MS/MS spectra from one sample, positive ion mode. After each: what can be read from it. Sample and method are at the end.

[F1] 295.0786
    97.029 [2] "C5H5O2+ (C7H11NaO5 lost)"
    111.045 [3] "C6H7O2+ (C6H9NaO5 lost)"
    119.060 [2]
    151.037 [7] "C6H8NaO3+ (C6H8O4 lost)"
    167.031 [24] "C6H8NaO4+ (C6H8O3 lost)"
    219.895 [3]
    247.057 [2]
    265.068 [2] "C11H14NaO6+ (CH2O lost)"
    277.068 [17] "C12H14NaO6+ (H2O lost)"
    295.079 [100] "C12H16NaO7+ precursor"
Result: Likely formula C12H16O7 ([M+Na]+, ion C12H16NaO7+). (p = 0.92). RT = 0.3 min

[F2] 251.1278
    99.044 [27] "C5H7O2+ (C9H12O2 lost)"
    109.065 [32] "C7H9O+ (C7H10O3 lost)"
    123.081 [100] "C8H11O+ (C6H8O3 lost)"
    125.096 [26] "C8H13O+ (C6H6O3 lost)"
    149.096 [21] "C10H13O+ (C4H6O3 lost)"
    163.112 [22] "C11H15O+ (C3H4O3 lost)"
    177.091 [76] "C11H13O2+ (C3H6O2 lost)"
    205.122 [70] "C13H17O2+ (CH2O2 lost)"
    221.200 [30]
    251.128 [58] "C14H19O4+ precursor"
Result: The ion is C14H19O4+. (p = 1.00). RT = 5.6 min

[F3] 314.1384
    93.070 [5] "C7H9+"
    111.034 [4]
    121.065 [54] "C8H9O+ (C10H11NO3 lost)"
    145.028 [39] "C9H5O2+ (C9H15NO2 lost)"
    177.055 [100] "C10H9O3+ (C8H11NO lost)"
    181.907 [4]
    181.925 [4]
    314.138 [8] "C18H20NO4+ precursor"
Result: The ion is C18H20NO4+. Class: Phenols. (p = 1.00). RT = 3.4 min

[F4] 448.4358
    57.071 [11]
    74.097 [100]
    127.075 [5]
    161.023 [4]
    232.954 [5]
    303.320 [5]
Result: Unassigned. RT = 6.4 min

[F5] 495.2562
    55.027 [4]
    56.954 [3]
    97.065 [7] "C6H9O+"
    165.127 [8] "C11H17O+"
    220.022 [14] "C7H8O8+•"
    249.109 [7]
    309.131 [5] "C14H22NaO6+ (C10H18O3 lost)"
    391.246 [6] "C21H36NaO5+ (C3H4O4 lost)"
    435.236 [11] "C22H36NaO7+ (C2H4O2 lost)"
    495.256 [100] "C24H40NaO9+ precursor"
Result: Likely formula C24H40O9 ([M+Na]+, ion C24H40NaO9+). Class: Carboxylic acids and derivatives. (p = 0.94). RT = 4.9 min.
Ranked candidates for C24H40O9 [M+Na]+: 3-O-acetylhomobotcinolide, CCCCCCC(O)C=CC(=O)OC1C(C)OC(=O)C(C)C(OC(C)=O)C(C)(O)C(O)C1C: 0.43; 3-O-Acetylbotcineric acid, CCCCCCC(O)C=CC(=O)OC1C(C)OC(C)(C(OC(C)=O)C(C)C(=O)O)C(O)C1C: 0.14; not listed: 0.43

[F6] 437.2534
    69.071 [56] "C5H9+"
    81.034 [45] "C5H5O+"
    97.065 [30] "C6H9O+"
    111.044 [42] "C6H7O2+"
    113.060 [50] "C6H9O2+"
    121.101 [67] "C9H13+"
    135.080 [44] "C9H11O+"
    151.111 [32]
    163.112 [64] "C11H15O+"
    209.118 [100] "C12H17O3+"
Result: The ion is C24H37O7+. (p = 0.91). RT = 4.9 min

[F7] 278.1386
    57.071 [29] "C4H9+"
    85.065 [12] "C5H9O+ (C10H11NO3 lost)"
    86.097 [9] "C5H12N+ (C10H8O4 lost)"
    91.055 [8] "C7H7+ (C8H13NO4 lost)"
    104.957 [3]
    120.081 [100] "C8H10N+ (C7H10O4 lost)"
    166.086 [27] "C9H12NO2+ (C6H8O2 lost)"
    232.132 [9]
    278.135 [5]
Result: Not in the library, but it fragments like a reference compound (CCCC=CC(=O)NC(Cc1ccccc1)C(=O)O) offset by +15.9949 = +O. So [M+H]+ of C15H19NO4. Most simply an extra oxygen (hydroxylated or oxidized form), position undetermined. Treat the relationship as a lead only. RT = 4.6 min

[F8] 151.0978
    66.041 [6]
    68.050 [12] "C4H6N+ (C3H5N3 lost)"
    69.045 [12] "C3H5N2+ (C4H6N2 lost)"
    83.061 [8] "C4H7N2+ (C3H4N2 lost)"
    109.076 [13] "C6H9N2+ (CH2N2 lost)"
    110.071 [30] "C5H8N3+ (C2H3N lost)"
    111.079 [100]
    124.087 [11] "C6H10N3+ (HCN lost)"
    134.071 [6] "C7H8N3+ (NH3 lost)"
    151.098 [69] "C7H11N4+ precursor"
Result: The ion is C7H11N4+. (p = 0.99). RT = 8.1 min

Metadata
The study covers: Botrytis cinerea, Bacillus subtilis
Acquired on: Q Exactive HF
Method: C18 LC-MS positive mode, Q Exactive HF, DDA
Title: Botrytis-Bacillus - Interaction
